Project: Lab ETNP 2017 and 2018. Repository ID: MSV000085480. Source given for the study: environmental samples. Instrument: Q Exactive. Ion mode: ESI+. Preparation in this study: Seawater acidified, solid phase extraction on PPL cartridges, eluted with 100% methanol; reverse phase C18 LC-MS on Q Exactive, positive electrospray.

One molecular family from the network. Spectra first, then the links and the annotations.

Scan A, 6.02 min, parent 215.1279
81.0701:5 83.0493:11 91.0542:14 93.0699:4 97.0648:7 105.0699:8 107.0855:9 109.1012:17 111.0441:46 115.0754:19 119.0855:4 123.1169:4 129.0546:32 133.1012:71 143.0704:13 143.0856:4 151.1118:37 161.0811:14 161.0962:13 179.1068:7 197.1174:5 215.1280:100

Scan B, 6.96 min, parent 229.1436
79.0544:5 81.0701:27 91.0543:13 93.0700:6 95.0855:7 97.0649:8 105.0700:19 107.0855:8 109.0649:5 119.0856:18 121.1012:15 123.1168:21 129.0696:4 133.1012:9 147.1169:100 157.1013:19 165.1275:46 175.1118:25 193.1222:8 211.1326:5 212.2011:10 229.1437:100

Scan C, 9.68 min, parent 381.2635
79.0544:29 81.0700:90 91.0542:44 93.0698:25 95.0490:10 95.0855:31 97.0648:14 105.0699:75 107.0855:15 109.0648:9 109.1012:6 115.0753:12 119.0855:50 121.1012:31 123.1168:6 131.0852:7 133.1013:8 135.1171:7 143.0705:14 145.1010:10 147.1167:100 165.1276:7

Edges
B - A: 14.0157 (+CH2)
C - B: 152.1200 (+C10H16O)

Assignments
B: Tentative: FA 12:2;O2 (C12H20O4, [M+H]+). Only the carbons, unsaturation and extra oxygens of the chain are known. (fatty acid)
A: Fragments: 151.1118 C10H15O+, 133.1012 C10H13+, 129.0546 C6H9O3+, 115.0754 C6H11O2+, 111.0441 C6H7O2+, 109.1012 C8H13+. The ion is C11H19O4+. (p = 1.00)
C: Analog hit: 4-acetyloxy-8-(3-oxo-2-pent-2-enylcyclopenten-1-yl)octanoic acid | CCC=CCC1=C(CCCCC(CCC(=O)O)OC(C)=O)CCC1=O | [M+H]+ | delta +30.0470 | +C2H6. Likely C22H36O5, observed as [M+H]+. Treat the relationship as a lead only.
